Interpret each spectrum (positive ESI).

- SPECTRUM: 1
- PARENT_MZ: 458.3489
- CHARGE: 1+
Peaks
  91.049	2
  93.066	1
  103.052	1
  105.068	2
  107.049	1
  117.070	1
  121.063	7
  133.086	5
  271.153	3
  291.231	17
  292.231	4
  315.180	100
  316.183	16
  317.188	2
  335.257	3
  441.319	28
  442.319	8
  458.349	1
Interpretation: C25H48NO6+; most likely C25H44O6 as [M+NH4]+. No structure assigned. Retention 25.9 min.
Peak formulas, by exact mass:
- 315.180 C16H27O6+
- 458.349 C25H48NO6+ (precursor)
Ranked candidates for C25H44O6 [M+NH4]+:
- CCCCCCC(C)(C)c1ccc(OCCOCCOCCOCCOCCO)cc1: 0.26
- CCCCCCCCCc1ccc(OCCOCCOCCOCCOCCO)cc1: 0.11
- CCCCCC(C)(CC)c1ccc(OCCOCCOCCOCCOCCO)cc1: 0.04
- something else: 0.59

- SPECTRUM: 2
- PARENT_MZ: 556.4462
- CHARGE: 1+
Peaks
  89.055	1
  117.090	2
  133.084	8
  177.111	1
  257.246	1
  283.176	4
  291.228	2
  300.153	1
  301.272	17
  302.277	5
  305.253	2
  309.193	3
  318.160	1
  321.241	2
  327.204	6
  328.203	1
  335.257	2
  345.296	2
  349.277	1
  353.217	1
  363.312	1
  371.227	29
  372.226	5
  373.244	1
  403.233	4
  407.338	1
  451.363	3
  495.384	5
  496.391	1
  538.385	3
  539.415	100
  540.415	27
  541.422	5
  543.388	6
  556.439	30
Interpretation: Ion formula C28H62NO9+; adduct and structure open. Retention 27.1 min.
Peak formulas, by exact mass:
- 283.176 C12H27O7+
- 327.204 C14H31O8+
- 371.227 C16H35O9+
- 372.226 C15H34NO9+
- 539.415 C28H59O9+ loss of NH3
- 540.415 C27H58NO9+ loss of CH4
- 556.439 C28H62NO9+ (precursor)

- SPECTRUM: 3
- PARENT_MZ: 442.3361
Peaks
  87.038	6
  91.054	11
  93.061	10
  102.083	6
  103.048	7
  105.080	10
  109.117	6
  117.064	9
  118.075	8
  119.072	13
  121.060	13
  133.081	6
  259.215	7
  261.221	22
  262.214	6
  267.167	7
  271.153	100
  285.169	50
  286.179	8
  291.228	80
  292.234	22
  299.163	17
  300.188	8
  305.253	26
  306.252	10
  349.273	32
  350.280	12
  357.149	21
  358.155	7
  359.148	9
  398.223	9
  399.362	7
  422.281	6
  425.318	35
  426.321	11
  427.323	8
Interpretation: Unknown. Retention 28.3 min.

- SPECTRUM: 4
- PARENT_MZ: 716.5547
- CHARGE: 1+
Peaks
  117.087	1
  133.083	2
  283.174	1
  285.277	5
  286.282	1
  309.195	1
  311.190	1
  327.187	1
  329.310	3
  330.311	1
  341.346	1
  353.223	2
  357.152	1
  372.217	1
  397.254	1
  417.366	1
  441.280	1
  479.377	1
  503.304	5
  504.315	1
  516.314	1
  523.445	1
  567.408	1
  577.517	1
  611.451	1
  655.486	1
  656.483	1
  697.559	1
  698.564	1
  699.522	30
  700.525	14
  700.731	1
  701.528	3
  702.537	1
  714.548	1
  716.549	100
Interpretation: Ion formula C36H78NO12+; adduct and structure open. Class: Organooxygen compounds. Retention 30.0 min.
Peak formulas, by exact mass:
- 329.310 C23H39N+•
- 503.304 C22H47O12+
- 699.522 C36H75O12+ loss of NH3
- 716.549 C36H78NO12+ (precursor)

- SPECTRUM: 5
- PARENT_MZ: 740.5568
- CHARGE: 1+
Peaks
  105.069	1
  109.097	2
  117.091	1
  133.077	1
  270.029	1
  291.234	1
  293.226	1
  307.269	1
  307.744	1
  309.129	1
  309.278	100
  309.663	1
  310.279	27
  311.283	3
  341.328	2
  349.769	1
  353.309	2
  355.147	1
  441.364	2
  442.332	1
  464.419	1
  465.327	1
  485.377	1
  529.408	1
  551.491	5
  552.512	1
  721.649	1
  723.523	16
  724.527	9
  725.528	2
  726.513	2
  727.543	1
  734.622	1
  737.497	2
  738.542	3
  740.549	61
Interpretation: C38H78NO12+; most likely C38H74O12 as [M+NH4]+. No structure assigned. Retention 31.3 min.
Peak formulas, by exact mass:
- 309.278 C20H37O2+
- 723.523 C38H75O12+ loss of NH3
- 724.527 C37H74NO12+ loss of CH4
- 740.549 C38H78NO12+ (precursor)
Ranked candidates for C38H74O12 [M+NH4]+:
- CCCCCCCCC=CCCCCCCCC(=O)OCCOCCOCCOCCOCCOCCOCCOCCOCCOCCO (in silico): 0.19
- something else: 0.81

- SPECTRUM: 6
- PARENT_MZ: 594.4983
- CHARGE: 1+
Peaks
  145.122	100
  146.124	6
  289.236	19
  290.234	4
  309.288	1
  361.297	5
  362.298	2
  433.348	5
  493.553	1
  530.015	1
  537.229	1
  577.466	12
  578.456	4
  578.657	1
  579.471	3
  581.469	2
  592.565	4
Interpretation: C32H68NO8+; most likely C32H64O8 as [M+NH4]+. No structure assigned. Retention 31.8 min.
Peak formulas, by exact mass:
- 145.122 C8H17O2+
- 289.236 C16H33O4+
- 290.234 C15H32NO4+
- 361.297 C20H41O5+
- 577.466 C32H65O8+ loss of NH3
Ranked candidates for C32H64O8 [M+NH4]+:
- 1,6,11,16,21,26,31,36-octaoxacyclotetracontane, C1CCOCCCCOCCCCOCCCCOCCCCOCCCCOCCCCOCCCCOC1: 0.38
- something else: 0.62

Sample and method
Organism: Streptomyces
MS platform: GCT
Run details: setting: marine sponge-associated; material: bacterial culture isolated from marine sponge
Project: Streptomyces from around Sabang island
